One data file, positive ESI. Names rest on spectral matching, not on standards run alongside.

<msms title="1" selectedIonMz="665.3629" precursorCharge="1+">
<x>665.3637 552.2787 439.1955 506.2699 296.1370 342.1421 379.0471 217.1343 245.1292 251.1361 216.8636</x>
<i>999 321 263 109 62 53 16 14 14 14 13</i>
<annotation>"C33H50N6NaO7+ (precursor)" "C27H39N5NaO6+" "" "C23H39N4NaO7+•" "C15H19N3NaO2+" "" "" "C13H17N2O+" "" "" ""</annotation>
</msms>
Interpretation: Likely formula C33H50N6O7 ([M+Na]+, ion C33H50N6NaO7+). (p = 0.99). Retention 3.2 min.

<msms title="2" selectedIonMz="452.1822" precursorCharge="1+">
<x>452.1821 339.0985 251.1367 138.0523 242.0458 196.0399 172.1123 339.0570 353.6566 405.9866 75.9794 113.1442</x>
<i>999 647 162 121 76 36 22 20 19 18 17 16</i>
<annotation>"C19H31N3NaO6S+ (precursor)" "C13H20N2NaO5S+" "C11H20N2NaO3+" "C5H9NNaO2+" "" "" "" "" "" "" "" ""</annotation>
</msms>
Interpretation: Likely formula C19H31N3O6S ([M+Na]+, ion C19H31N3NaO6S+). Likely class: Carboxylic acids and derivatives. (p = 0.96). Retention 3.2 min.

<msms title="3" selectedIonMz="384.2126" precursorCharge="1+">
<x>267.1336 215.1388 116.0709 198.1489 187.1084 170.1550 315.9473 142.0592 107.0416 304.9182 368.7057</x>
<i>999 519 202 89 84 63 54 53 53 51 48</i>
<annotation>"C13H19N2O4+" "C10H19N2O3+" "C5H10NO2+" "C11H20NO2+" "C8H15N2O3+" "" "" "" "" "" ""</annotation>
</msms>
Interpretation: Likely formula C18H29N3O6 ([M+H]+, ion C18H30N3O6+). (p = 0.96). Retention 3.2 min.

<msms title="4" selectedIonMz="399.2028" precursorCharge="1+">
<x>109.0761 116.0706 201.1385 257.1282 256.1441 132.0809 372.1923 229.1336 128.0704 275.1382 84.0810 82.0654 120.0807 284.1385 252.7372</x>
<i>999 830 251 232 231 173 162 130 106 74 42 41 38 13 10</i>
<annotation>"C6H9N2+" "C5H10NO2+" "C13H17N2+" "C15H17N2O2+" "C15H18N3O+" "C9H10N+" "C20H26N3O4+ (loss of HCN)" "C14H17N2O+" "C6H10NO2+" "C15H19N2O3+" "C5H10N+" "C5H8N+" "" "" ""</annotation>
</msms>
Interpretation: Likely formula C21H26N4O4 ([M+H]+, ion C21H27N4O4+). (p = 0.99). Retention 3.3 min.
Ranked candidates for C21H26N4O4 [M+H]+: 0.17 N#CCN1CCCC1C(=O)NC(Cc1ccccc1)C(=O)N1CCCC1C(=O)O (in silico); 0.83 not listed

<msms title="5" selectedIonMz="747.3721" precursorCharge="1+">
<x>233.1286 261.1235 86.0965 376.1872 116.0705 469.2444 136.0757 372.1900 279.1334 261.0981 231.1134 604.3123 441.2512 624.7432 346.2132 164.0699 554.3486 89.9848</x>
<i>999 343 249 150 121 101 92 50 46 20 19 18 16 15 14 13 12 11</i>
<annotation>"C13H17N2O2+" "C14H17N2O3+" "C5H12N+" "C19H26N3O5+" "C5H10NO2+" "" "C8H10NO+" "" "C14H19N2O4+" "" "" "" "" "" "" "" "" ""</annotation>
</msms>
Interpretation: Likely formula C39H50N6O9 ([M+H]+, ion C39H51N6O9+). (p = 0.96). Retention 3.3 min.
Ranked candidates for C39H50N6O9 [M+H]+: 0.18 CC(C)CC(NC(=O)C(Cc1ccccc1)NC(=O)C1CCC(=O)N1)C(=O)N1CCCC1C(=O)NC(Cc1ccc(O)cc1)C(=O)N1CCCC1C(=O)O (in silico); 0.82 not listed

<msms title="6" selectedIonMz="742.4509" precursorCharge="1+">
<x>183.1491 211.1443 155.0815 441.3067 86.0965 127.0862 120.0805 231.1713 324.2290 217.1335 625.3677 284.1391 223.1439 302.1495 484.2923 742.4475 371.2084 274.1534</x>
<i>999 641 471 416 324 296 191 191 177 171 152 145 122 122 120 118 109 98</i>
<annotation>"C10H19N2O+" "C11H19N2O2+" "C7H11N2O2+" "C22H41N4O5+" "C5H12N+" "C6H11N2O+" "C8H10N+" "C11H23N2O3+" "C17H30N3O3+" "C13H17N2O+" "" "C16H18N3O2+" "C12H19N2O2+" "C16H20N3O3+" "" "C38H60N7O8+ (precursor)" "C20H27N4O3+" ""</annotation>
</msms>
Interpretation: Likely formula C38H59N7O8 ([M+H]+, ion C38H60N7O8+). Likely class: Polypeptides. (p = 0.96). Retention 3.3 min.
Ranked candidates for C38H59N7O8 [M+H]+: 0.48 CCC(C)C(NC(=O)C(NC(=O)C1CCCN1C(=O)C(Cc1ccccc1)NC(=O)C1CCCN1C(=O)CN)C(C)CC)C(=O)NC(C(=O)O)C(C)C; 0.12 CCC(C)C(NC(=O)C1CCCN1C(=O)C(Cc1ccccc1)NC(=O)C1CCCN1C(=O)CN)C(=O)NC(CC(C)C)C(=O)NC(C(=O)O)C(C)C; 0.40 not listed

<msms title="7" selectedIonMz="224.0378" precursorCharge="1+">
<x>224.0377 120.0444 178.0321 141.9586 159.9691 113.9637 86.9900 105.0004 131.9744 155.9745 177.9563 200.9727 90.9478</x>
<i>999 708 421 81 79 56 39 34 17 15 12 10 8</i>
<annotation>"C10H10NO3S+ (precursor)" "C7H6NO+" "C9H8NOS+ (loss of CH2O2)" "" "" "" "C3H3OS+" "C3H5O2S+" "" "" "" "" ""</annotation>
</msms>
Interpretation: Putatively Dihydroaeruginoic acid (C10H9NO3S, [M+H]+): O=C(O)C1CSC(c2ccccc2O)=N1. Compound class: Organic acids and derivatives > Carboxylic acids and derivatives. Retention 3.3 min.

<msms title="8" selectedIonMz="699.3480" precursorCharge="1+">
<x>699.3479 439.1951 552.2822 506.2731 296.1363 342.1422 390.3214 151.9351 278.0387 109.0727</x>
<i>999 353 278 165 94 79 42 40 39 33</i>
<annotation>"C36H48N6NaO7+ (precursor)" "" "" "C26H37N5NaO4+" "" "" "" "" "C9H9N3NaO6+" ""</annotation>
</msms>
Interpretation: Likely formula C36H48N6O7 ([M+Na]+, ion C36H48N6NaO7+). Likely class: Polypeptides. This ion alone may not settle the call. (p = 0.92). Retention 3.3 min.

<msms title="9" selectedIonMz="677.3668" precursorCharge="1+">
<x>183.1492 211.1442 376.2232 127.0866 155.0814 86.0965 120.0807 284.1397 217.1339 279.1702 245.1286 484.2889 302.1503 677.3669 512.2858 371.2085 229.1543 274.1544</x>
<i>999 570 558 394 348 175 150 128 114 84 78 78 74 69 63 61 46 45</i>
<annotation>"C10H19N2O+" "C11H19N2O2+" "C20H30N3O4+" "C6H11N2O+" "C7H11N2O2+" "C5H12N+" "C8H10N+" "C16H18N3O2+" "C13H17N2O+" "C15H23N2O3+" "C14H17N2O2+" "" "C16H20N3O3+" "C36H49N6O7+ (precursor)" "C27H38N5O5+" "C20H27N4O3+" "C11H21N2O3+" "C15H20N3O2+"</annotation>
</msms>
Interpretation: Likely formula C36H48N6O7 ([M+H]+, ion C36H49N6O7+). Likely class: Polypeptides. (p = 0.99). Retention 3.3 min.

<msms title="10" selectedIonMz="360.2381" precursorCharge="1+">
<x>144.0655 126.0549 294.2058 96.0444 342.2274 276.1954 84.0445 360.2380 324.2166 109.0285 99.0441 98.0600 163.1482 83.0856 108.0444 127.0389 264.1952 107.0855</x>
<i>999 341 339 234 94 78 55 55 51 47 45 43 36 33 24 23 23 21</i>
<annotation>"C6H10NO3+" "C6H8NO2+" "C17H28NO3+ (loss of CH6O3)" "C5H6NO+" "C18H32NO5+ (loss of H2O)" "C17H26NO2+ (loss of CH8O4)" "C4H6NO+" "C18H34NO6+ (precursor)" "C18H30NO4+ (loss of 2 H2O)" "C6H5O2+" "C5H7O2+" "C5H8NO+" "" "" "" "" "" ""</annotation>
</msms>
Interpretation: Ion formula C18H34NO6+; adduct and structure open. (p = 1.00). Retention 3.4 min.

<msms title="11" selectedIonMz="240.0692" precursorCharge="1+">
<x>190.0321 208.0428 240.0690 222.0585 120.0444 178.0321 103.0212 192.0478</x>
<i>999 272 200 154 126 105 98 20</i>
<annotation>"C10H8NOS+ (loss of CH6O2)" "C10H10NO2S+ (loss of CH4O)" "C11H14NO3S+ (precursor)" "C11H12NO2S+ (loss of H2O)" "C7H6NO+" "C9H8NOS+ (loss of C2H6O2)" "C4H7OS+" ""</annotation>
</msms>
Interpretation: Likely formula C11H13NO3S ([M+H]+, ion C11H14NO3S+). (p = 0.97). Retention 3.5 min.
Ranked candidates for C11H13NO3S [M+H]+: 0.09 COC(O)C1CSC(c2ccccc2O)=N1 (in silico); 0.04 COCC1(O)CSC(c2ccccc2O)=N1 (in silico); 0.03 COC1(CO)CSC(c2ccccc2O)=N1 (in silico); 0.03 COC1SC(c2ccccc2O)=NC1CO (in silico); 0.81 not listed

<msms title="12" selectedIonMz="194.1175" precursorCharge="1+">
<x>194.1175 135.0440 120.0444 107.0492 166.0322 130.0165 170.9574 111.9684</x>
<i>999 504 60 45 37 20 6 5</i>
<annotation>"C11H16NO2+ (precursor)" "C8H7O2+ (loss of C3H9N)" "C7H6NO+ (loss of C4H10O)" "C7H7O+ (loss of C4H9NO)" "" "" "" ""</annotation>
</msms>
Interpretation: Ion formula C11H16NO2+; adduct and structure open. (p = 1.00). Retention 3.5 min.
Ranked candidates for C11H16NO2 [M]+: 0.30 (4-carboxyphenyl)methyl-trimethylazanium, C[N+](C)(C)Cc1ccc(C(=O)O)cc1; 0.70 not listed

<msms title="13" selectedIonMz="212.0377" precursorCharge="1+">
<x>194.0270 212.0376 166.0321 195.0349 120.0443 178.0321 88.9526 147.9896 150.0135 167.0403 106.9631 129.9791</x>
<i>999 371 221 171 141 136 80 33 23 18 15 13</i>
<annotation>"C9H8NO2S+ (loss of H2O)" "C9H10NO3S+ (precursor)" "C8H8NOS+ (loss of CH2O2)" "C9H9NO2S+•" "C7H6NO+ (loss of C2H4O2S)" "" "" "" "" "" "" ""</annotation>
</msms>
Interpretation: Likely formula C9H9NO3S ([M+H]+, ion C9H10NO3S+). (p = 0.92). Retention 3.6 min.

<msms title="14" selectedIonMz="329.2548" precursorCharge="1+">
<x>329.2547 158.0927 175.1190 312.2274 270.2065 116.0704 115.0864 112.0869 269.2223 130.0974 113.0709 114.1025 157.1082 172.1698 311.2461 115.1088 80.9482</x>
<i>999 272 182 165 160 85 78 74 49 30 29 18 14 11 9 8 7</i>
<annotation>"C16H33N4O3+ (precursor)" "C6H12N3O2+" "C6H15N4O2+" "C16H30N3O3+ (loss of NH3)" "C15H28NO3+ (loss of CH5N3)" "C5H10NO2+" "C5H11N2O+" "C5H10N3+" "C15H29N2O2+ (loss of CH4N2O)" "C5H12N3O+" "C5H9N2O+" "C5H12N3+" "C6H13N4O+" "C10H22NO+" "" "" ""</annotation>
</msms>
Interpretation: [M+H]+ of C10:0 N-Acyl Arginine (C16H32N4O3); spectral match. CCCCCCCCCC(=O)NC(CCCN=C(N)N)C(=O)O. Retention 3.6 min.

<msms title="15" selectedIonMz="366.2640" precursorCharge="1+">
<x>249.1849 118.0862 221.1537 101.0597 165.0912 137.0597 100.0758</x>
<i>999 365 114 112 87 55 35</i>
<annotation>"C16H25O2+" "C5H12NO2+" "C14H21O2+" "C5H9O2+" "C10H13O2+" "C8H9O2+" ""</annotation>
</msms>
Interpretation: Ion formula C21H36NO4+; adduct and structure open. (p = 1.00). Retention 3.9 min.

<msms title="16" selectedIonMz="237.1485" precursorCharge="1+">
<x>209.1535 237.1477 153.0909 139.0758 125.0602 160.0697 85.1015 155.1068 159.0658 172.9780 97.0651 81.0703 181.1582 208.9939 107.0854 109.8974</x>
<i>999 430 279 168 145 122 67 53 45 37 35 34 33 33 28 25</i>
<annotation>"C13H21O2+ (loss of CO)" "C14H21O3+ (precursor)" "C9H13O2+ (loss of C5H8O)" "C8H11O2+ (loss of C6H10O)" "C7H9O2+" "" "C6H13+" "C9H15O2+ (loss of C5H6O)" "" "" "" "" "" "" "" ""</annotation>
</msms>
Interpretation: Ion formula C14H21O3+; adduct and structure open. (p = 1.00). Retention 3.9 min.

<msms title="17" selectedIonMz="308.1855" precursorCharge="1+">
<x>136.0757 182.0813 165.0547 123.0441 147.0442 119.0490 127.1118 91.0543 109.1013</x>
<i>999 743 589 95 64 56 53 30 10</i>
<annotation>"C8H10NO+ tyrosine immonium" "C9H12NO3+" "C9H9O3+" "C7H7O2+" "C9H7O2+" "C8H7O+" "C8H15O+" "C7H7+ benzyl/tropylium" "C8H13+"</annotation>
</msms>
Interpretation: [M+H]+ of Tyr-C8:0 (C17H25NO4); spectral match. CCCCCCCC(=O)NC(Cc1ccc(O)cc1)C(=O)O. Class: Organic acids and derivatives / Carboxylic acids and derivatives. Retention 3.9 min.

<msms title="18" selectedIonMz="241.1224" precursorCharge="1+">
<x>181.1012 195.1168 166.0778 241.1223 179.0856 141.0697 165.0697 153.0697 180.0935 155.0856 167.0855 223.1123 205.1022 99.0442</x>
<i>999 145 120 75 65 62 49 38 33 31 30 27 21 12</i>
<annotation>"C14H13+ (loss of C2H4O2)" "C15H15+ (loss of CH2O2)" "C13H10+•" "C16H17O2+ (precursor)" "C14H11+ (loss of C2H6O2)" "C11H9+" "C13H9+ (loss of C3H8O2)" "" "" "" "" "" "" ""</annotation>
</msms>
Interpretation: Ion formula C16H17O2+; adduct and structure open. (p = 1.00). Retention 4.0 min.

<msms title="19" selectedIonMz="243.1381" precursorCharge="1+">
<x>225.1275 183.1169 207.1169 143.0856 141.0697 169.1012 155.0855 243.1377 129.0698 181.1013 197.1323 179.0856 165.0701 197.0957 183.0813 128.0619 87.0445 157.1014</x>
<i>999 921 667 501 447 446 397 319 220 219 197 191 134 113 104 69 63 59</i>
<annotation>"C16H17O+ (loss of H2O)" "C14H15+ (loss of C2H4O2)" "C16H15+ (loss of 2 H2O)" "C11H11+" "C11H9+" "C13H13+ (loss of C3H6O2)" "C12H11+ (loss of C4H8O2)" "C16H19O2+ (precursor)" "C10H9+" "C14H13+ (loss of C2H6O2)" "C15H17+ (loss of CH2O2)" "C14H11+ (loss of C2H8O2)" "C13H9+ (loss of C3H10O2)" "C14H13O+ (loss of C2H6O)" "C13H11O+ (loss of C3H8O)" "" "C4H7O2+" "C12H13+ (loss of C4H6O2)"</annotation>
</msms>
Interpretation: Ion formula C16H19O2+; adduct and structure open. (p = 1.00). Retention 4.0 min.

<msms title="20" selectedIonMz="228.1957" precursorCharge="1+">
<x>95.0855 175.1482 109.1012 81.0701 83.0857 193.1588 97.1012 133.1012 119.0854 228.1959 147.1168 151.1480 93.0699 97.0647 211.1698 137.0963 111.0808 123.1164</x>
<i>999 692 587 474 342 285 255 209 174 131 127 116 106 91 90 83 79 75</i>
<annotation>"C7H11+" "C13H19+ (loss of 2 H2O + NH3)" "C8H13+" "C6H9+" "C6H11+" "C13H21O+ (loss of H2O + NH3)" "C7H13+" "C10H13+ (loss of C3H13NO2)" "C9H11+" "C13H26NO2+ (precursor)" "C11H15+ (loss of C2H11NO2)" "C11H19+ (loss of C2H7NO2)" "C7H9+" "C6H9O+" "C13H23O2+ (loss of NH3)" "" "C7H11O+" "C9H15+"</annotation>
</msms>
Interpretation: Ion formula C13H26NO2+; adduct and structure open. Likely class: Fatty Acyls. (p = 1.00). Retention 4.1 min.

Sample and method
Species: Pseudomonas chlororaphis
Acquired on: Q Exactive
Preparation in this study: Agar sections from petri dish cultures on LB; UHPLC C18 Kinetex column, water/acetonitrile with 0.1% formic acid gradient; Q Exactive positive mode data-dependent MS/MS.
Sample metadata: time: 96 h; medium: LB agar; genotype: wild type
Title: Pseud Bac timecourse 2
MassIVE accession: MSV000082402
